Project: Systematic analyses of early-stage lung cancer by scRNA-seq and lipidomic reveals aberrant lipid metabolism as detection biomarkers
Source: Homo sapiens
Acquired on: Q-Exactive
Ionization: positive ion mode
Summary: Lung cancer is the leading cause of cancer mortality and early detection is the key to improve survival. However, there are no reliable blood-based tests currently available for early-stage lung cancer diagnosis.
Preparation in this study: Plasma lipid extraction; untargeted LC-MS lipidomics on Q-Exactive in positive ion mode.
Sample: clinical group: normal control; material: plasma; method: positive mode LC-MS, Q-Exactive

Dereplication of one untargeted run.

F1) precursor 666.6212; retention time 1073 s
# >10%
64.9783	91.9294	102.1282	147.1173 [C11H15+]	161.1327 [C12H17+]	369.3528 [C27H45+]
# <10%
59.0612	69.0709 [C5H9+]	128.1295	177.1648 [C13H21+]	210.9845	271.2459
-> Composition C45H80NO2+; not identified further. Estimated probability 1.00.

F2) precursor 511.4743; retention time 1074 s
# >10%
57.0709 [C4H9+]	71.0864 [C5H11+]	85.1020 [C6H13+]	101.0605 [C5H9O2+]	111.0447 [C6H7O2+]	129.0552 [C6H9O3+]	147.0655 [C6H11O4+]	311.2589 [C19H35O3+]
# <10%
55.0551 [C4H7+]	59.0614	69.0709	72.0896	73.0291	83.0498 [C5H7O+]	88.1128	89.0605	91.9294	97.1017	99.1174 [C7H15+]	113.1328 [C8H17+]	127.1487	329.2708 [C19H37O4+ (loss of C13H26)]	469.3287	470.3343
-> Composition C32H63O4+; not identified further. Likely class: Fatty Acyls. Estimated probability 0.99.

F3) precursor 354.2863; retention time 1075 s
# >10%
59.0501 [C3H7O+]	87.0449 [C4H7O2+]	103.0761 [C5H11O2+]
# <10%
57.0709	89.0605	101.0969	104.0794	119.0709	163.1333	175.1334 [C9H19O3+ (loss of C8H21NO3)]	354.2855 [C17H40NO6+ precursor]
-> C17H40NO6+; most likely C17H36O6 as [M+NH4]+. No structure assigned. Estimated probability 0.95.
Ranked candidates for C17H36O6 [M+NH4]+: 0.42 CCCCOCCOCCOCOCCOCCOCCCC; 0.58 something else

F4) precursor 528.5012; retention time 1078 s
# >10%
57.0708 [C4H9+]	59.0612	71.0864 [C5H11+]	85.1021 [C6H13+]	88.1129	91.9294	99.1174 [C7H15+]	101.0605 [C5H9O2+]	102.1287	111.0448 [C6H7O2+]	129.0551 [C6H9O3+]	147.0657 [C6H11O4+]	311.2589	329.2703 [C19H37O4+ (loss of C13H29N)]	469.3291	511.4737 [C32H63O4+ (loss of NH3)]
# <10%
55.0551	72.0899	83.0498	90.9774	111.1176	113.1330 [C8H17+]	127.1487 [C9H19+]	189.8046	312.2614	406.7404	512.4746
-> Composition C32H66NO4+; not identified further. Estimated probability 1.00.

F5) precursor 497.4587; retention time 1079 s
# >10%
57.0709 [C4H9+]	71.0864 [C5H11+]	83.0501 [C5H7O+]	85.1020 [C6H13+]	99.1176 [C7H15+]	101.0604 [C5H9O2+]	111.0447 [C6H7O2+]	129.0552 [C6H9O3+]	147.0656 [C6H11O4+]	297.2439 [C18H33O3+]	311.2601 [C19H35O3+ (loss of C12H26O)]
# <10%
55.0552 [C4H7+]	59.0498	59.0613	73.0293 [C3H5O2+]	87.0446	91.9331	111.1172	113.1330 [C8H17+]	315.2548	329.2705
-> Composition C31H61O4+; not identified further. Estimated probability 0.99.

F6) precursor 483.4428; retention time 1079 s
# >10%
57.0709 [C4H9+]	59.0612	71.0864 [C5H11+]	85.1021 [C6H13+]	99.1175 [C7H15+]	101.0604 [C5H9O2+]	111.0447 [C6H7O2+]	129.0554 [C6H9O3+]	147.0661 [C6H11O4+]	297.2432 [C18H33O3+ (loss of C12H26O)]
# <10%
51.0720	55.0552 [C4H7+]	59.0501	77.9491	83.0499 [C5H7O+]	88.1128	89.0604	90.9772	91.9328	98.0431	102.1279	113.1326 [C8H17+]	128.9538	155.9304	160.8713	164.0509	245.9716	283.2282 [C17H31O3+]
-> C30H59O4+; most likely C30H58O4 as [M+H]+. No structure assigned. Likely class: Fatty Acyls. Estimated probability 0.98.
Ranked candidates for C30H58O4 [M+H]+: 0.24 bis(10-methylundecyl) hexanedioate, CC(C)CCCCCCCCCOC(=O)CCCCC(=O)OCCCCCCCCCC(C)C; 0.09 didodecyl hexanedioate, CCCCCCCCCCCCOC(=O)CCCCC(=O)OCCCCCCCCCCCC; 0.05 bis(2-ethyldecyl) hexanedioate, CCCCCCCCC(CC)COC(=O)CCCCC(=O)OCC(CC)CCCCCCCC; 0.04 bis(2-butyloctyl) hexanedioate, CCCCCCC(CCCC)COC(=O)CCCCC(=O)OCC(CCCC)CCCCCC; 0.58 something else

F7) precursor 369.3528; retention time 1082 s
# >10%
59.0613	69.0705 [C5H9+]	81.0708 [C6H9+]	83.0865 [C6H11+]	88.1128	91.9304	93.0707 [C7H9+]	95.0861 [C7H11+]	109.1017 [C8H13+]	135.1174 [C10H15+]	147.1176 [C11H15+]	149.1328 [C11H17+]	161.1328 [C12H17+]	369.3527 [C27H45+ precursor]
# <10%
57.0709 [C4H9+]	67.0550 [C5H7+]	71.0863 [C5H11+]	82.9456	90.9772	97.1017 [C7H13+]	105.0699 [C8H9+]	107.0863 [C8H11+]	121.1016 [C9H13+]	123.1174 [C9H15+]	133.1022 [C10H13+]	175.1482 [C13H19+ (loss of C14H26)]	201.1635 [C15H21+ (loss of C12H24)]	205.1955 [C15H25+ (loss of C12H20)]
-> Composition C27H45+; not identified further. Estimated probability 1.00.
Ranked candidates: 0.18 Cholestan-3-One, CC(C)CCCC(C)C1CCC2C3CCC4CC(=O)CCC4(C)C3CCC12C as [M+H-H2O]+; 0.07 5-beta-cholestan-3-beta,6-beta-diol, CC(C)CCCC(C)C1CCC2C3CC(O)C4CC(O)CCC4(C)C3CCC12C as [M+H-2H2O]+; 0.06 5beta-cholestane-3alpha,7alpha-diol, CC(C)CCCC(C)C1CCC2C3C(O)CC4CC(O)CCC4(C)C3CCC12C as [M+H-2H2O]+; 0.06 5alpha-Hydroxycholesterol, CC(C)CCCC(C)C1CCC2C3CCC4(O)CC(O)CCC4(C)C3CCC12C as [M+H-2H2O]+; 0.05 CC(C)CCCC(C)C1CCC2C3CCC4CC(O)CC(O)C4(C)C3CCC12C as [M+H-2H2O]+; 0.58 something else

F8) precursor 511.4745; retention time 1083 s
# >10%
57.0709 [C4H9+]	71.0864 [C5H11+]	85.1020 [C6H13+]	101.0604 [C5H9O2+]	111.0447 [C6H7O2+]	129.0552 [C6H9O3+]	147.0655 [C6H11O4+]	311.2590 [C19H35O3+]
# <10%
55.0550 [C4H7+]	59.0611	72.0895	73.0291	83.0499 [C5H7O+]	88.1128	89.0602	91.9330	99.1175 [C7H15+]	113.1330 [C8H17+]	127.1490 [C9H19+]	329.2684 [C19H37O4+ (loss of C13H26)]	469.3268	470.3332
-> Composition C32H63O4+; not identified further. Estimated probability 0.99.

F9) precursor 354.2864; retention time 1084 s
# >10%
59.0501 [C3H7O+]	87.0449 [C4H7O2+]	103.0761 [C5H11O2+]
# <10%
89.0605	101.0969	104.0793	119.0708 [C5H11O3+]	163.1333	175.1333 [C9H19O3+ (loss of C8H21NO3)]	354.2865 [C17H40NO6+ precursor]
-> C17H40NO6+; most likely C17H36O6 as [M+NH4]+. No structure assigned. Likely class: Organooxygen compounds. Estimated probability 0.95.
Ranked candidates for C17H36O6 [M+NH4]+: 0.42 CCCCOCCOCCOCOCCOCCOCCCC; 0.58 something else

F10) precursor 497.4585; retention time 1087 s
# >10%
57.0709 [C4H9+]	71.0865 [C5H11+]	83.0500 [C5H7O+]	85.1020 [C6H13+]	99.1176 [C7H15+]	101.0605 [C5H9O2+]	111.0448 [C6H7O2+]	129.0550 [C6H9O3+]	147.0655 [C6H11O4+]	297.2428 [C18H33O3+]	311.2589 [C19H35O3+ (loss of C12H26O)]
# <10%
55.0550 [C4H7+]	69.0705	87.0447 [C4H7O2+]	88.1124	91.9285	97.1014	111.1175	113.1331 [C8H17+]	315.2531 [C18H35O4+ (loss of C13H26)]
-> Composition C31H61O4+; not identified further. Estimated probability 0.99.

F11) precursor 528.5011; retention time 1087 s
# >10%
57.0709 [C4H9+]	59.0612	71.0864 [C5H11+]	85.1020 [C6H13+]	88.1129	91.9337	101.0604 [C5H9O2+]	102.1284	111.0449 [C6H7O2+]	129.0552 [C6H9O3+]	147.0658 [C6H11O4+]	311.2594	329.2691 [C19H37O4+ (loss of C13H29N)]	469.3256	511.4746 [C32H63O4+ (loss of NH3)]
# <10%
55.0551 [C4H7+]	59.0498	69.0706	83.0500 [C5H7O+]	91.9274	97.1020	99.1176 [C7H15+]	113.1332 [C8H17+]	127.1487	312.2635	469.2680	512.4820
-> Composition C32H66NO4+; not identified further. Estimated probability 1.00.

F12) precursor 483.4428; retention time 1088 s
# >10%
57.0709 [C4H9+]	59.0613	71.0864 [C5H11+]	83.0500 [C5H7O+]	85.1020 [C6H13+]	101.0606 [C5H9O2+]	111.0445 [C6H7O2+]	129.0551 [C6H9O3+]	147.0653 [C6H11O4+]	297.2428 [C18H33O3+ (loss of C12H26O)]
# <10%
91.9318	102.1283	111.9009	142.1589	147.0424	169.1946	188.8249	192.1808	315.2533 [C18H35O4+ (loss of C12H24)]
-> C30H59O4+; most likely C30H58O4 as [M+H]+. No structure assigned. Estimated probability 0.98.
Ranked candidates for C30H58O4 [M+H]+: 0.24 bis(10-methylundecyl) hexanedioate, CC(C)CCCCCCCCCOC(=O)CCCCC(=O)OCCCCCCCCCC(C)C; 0.09 didodecyl hexanedioate, CCCCCCCCCCCCOC(=O)CCCCC(=O)OCCCCCCCCCCCC; 0.05 bis(2-ethyldecyl) hexanedioate, CCCCCCCCC(CC)COC(=O)CCCCC(=O)OCC(CC)CCCCCCCC; 0.04 bis(2-butyloctyl) hexanedioate, CCCCCCC(CCCC)COC(=O)CCCCC(=O)OCC(CCCC)CCCCCC; 0.58 something else

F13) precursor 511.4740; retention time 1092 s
# >10%
57.0709 [C4H9+]	71.0864 [C5H11+]	85.1020 [C6H13+]	101.0605 [C5H9O2+]	111.0447 [C6H7O2+]	129.0552 [C6H9O3+]	147.0656 [C6H11O4+]	311.2585 [C19H35O3+]
# <10%
55.0550 [C4H7+]	69.0705	72.0899	73.0290	83.0499 [C5H7O+]	86.1054	88.1130	89.0605	91.9297	99.1175 [C7H15+]	113.1329 [C8H17+]	312.2626	329.2691 [C19H37O4+ (loss of C13H26)]	469.3291	470.3329
-> Composition C32H63O4+; not identified further. Estimated probability 0.99.

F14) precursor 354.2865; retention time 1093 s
# >10%
59.0501 [C3H7O+]	87.0449 [C4H7O2+]	103.0761 [C5H11O2+]
# <10%
89.0605	101.0969	104.0794	119.0708	163.1332	175.1333 [C9H19O3+ (loss of C8H21NO3)]	354.2858 [C17H40NO6+ precursor]
-> C17H40NO6+; most likely C17H36O6 as [M+NH4]+. No structure assigned. Estimated probability 0.95.
Ranked candidates for C17H36O6 [M+NH4]+: 0.42 CCCCOCCOCCOCOCCOCCOCCCC; 0.58 something else

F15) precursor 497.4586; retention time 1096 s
# >10%
57.0709 [C4H9+]	71.0864 [C5H11+]	85.1020 [C6H13+]	99.1177 [C7H15+]	101.0605 [C5H9O2+]	111.0447 [C6H7O2+]	129.0552 [C6H9O3+]	147.0656 [C6H11O4+]	297.2430 [C18H33O3+]	311.2585 [C19H35O3+ (loss of C12H26O)]
# <10%
55.0550 [C4H7+]	58.0741	69.0707	73.0290	83.0499 [C5H7O+]	83.0864	87.0447	89.0603	91.9297	113.1329 [C8H17+]	169.1952	315.2542 [C18H35O4+ (loss of C13H26)]	329.2683
-> Composition C31H61O4+; not identified further. Likely class: Fatty Acyls. Estimated probability 0.99.

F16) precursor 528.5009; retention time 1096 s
# >10%
57.0709 [C4H9+]	59.0613	71.0865 [C5H11+]	85.1021 [C6H13+]	88.1129	91.9312	101.0605 [C5H9O2+]	102.1285	111.0447 [C6H7O2+]	129.0551 [C6H9O3+]	147.0657 [C6H11O4+]	311.2590	329.2696 [C19H37O4+ (loss of C13H29N)]	469.3297	511.4749 [C32H63O4+ (loss of NH3)]
# <10%
58.0741	99.1176 [C7H15+]	113.1330 [C8H17+]	127.1482	131.8680	133.8653	145.9377	312.2629	512.4783
-> Composition C32H66NO4+; not identified further. Estimated probability 1.00.

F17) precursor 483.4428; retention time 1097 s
# >10%
57.0709 [C4H9+]	59.0612	71.0865 [C5H11+]	83.0501 [C5H7O+]	85.1020 [C6H13+]	101.0604 [C5H9O2+]	111.0447 [C6H7O2+]	129.0549 [C6H9O3+]	147.0656 [C6H11O4+]	297.2436 [C18H33O3+ (loss of C12H26O)]
# <10%
55.0550 [C4H7+]	58.0741	66.9884	83.0854	88.1128	99.1176 [C7H15+]	102.1284	112.0467	137.9713	140.1552	186.7752	284.1794
-> C30H59O4+; most likely C30H58O4 as [M+H]+. No structure assigned. Estimated probability 0.98.
Ranked candidates for C30H58O4 [M+H]+: 0.24 bis(10-methylundecyl) hexanedioate, CC(C)CCCCCCCCCOC(=O)CCCCC(=O)OCCCCCCCCCC(C)C; 0.09 didodecyl hexanedioate, CCCCCCCCCCCCOC(=O)CCCCC(=O)OCCCCCCCCCCCC; 0.05 bis(2-ethyldecyl) hexanedioate, CCCCCCCCC(CC)COC(=O)CCCCC(=O)OCC(CC)CCCCCCCC; 0.04 bis(2-butyloctyl) hexanedioate, CCCCCCC(CCCC)COC(=O)CCCCC(=O)OCC(CCCC)CCCCCC; 0.58 something else

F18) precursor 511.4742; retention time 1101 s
# >10%
57.0709 [C4H9+]	71.0864 [C5H11+]	85.1020 [C6H13+]	99.1176 [C7H15+]	101.0604 [C5H9O2+]	111.0446 [C6H7O2+]	129.0551 [C6H9O3+]	147.0656 [C6H11O4+]	311.2585 [C19H35O3+]	469.3332
# <10%
55.0550 [C4H7+]	59.0612	73.0293	83.0499 [C5H7O+]	88.1129	89.0604	91.9300	97.1021	113.1331 [C8H17+]	127.1487	312.2627	329.2701 [C19H37O4+ (loss of C13H26)]	470.3337	471.3365
-> Composition C32H63O4+; not identified further. Estimated probability 0.99.

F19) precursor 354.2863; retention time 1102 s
# >10%
59.0501 [C3H7O+]	87.0448 [C4H7O2+]	103.0760 [C5H11O2+]
# <10%
89.0605	101.0968	104.0794	119.0708	163.1332	175.1333 [C9H19O3+ (loss of C8H21NO3)]
-> C17H40NO6+; most likely C17H36O6 as [M+NH4]+. No structure assigned. Likely class: Organooxygen compounds. Estimated probability 0.95.
Ranked candidates for C17H36O6 [M+NH4]+: 0.42 CCCCOCCOCCOCOCCOCCOCCCC; 0.58 something else

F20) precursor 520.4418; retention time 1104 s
# >10%
59.0613 [C2H7N2+]	74.0973 [C4H12N+]	88.1129 [C5H14N+]	102.1283 [C6H16N+]	520.4438 [C30H55FN5O+ precursor]
# <10%
60.0816	80.9486	89.0601	89.1160	91.9310	184.0739	362.7242
-> Level 4: C30H54FN5O | [M+H]+.
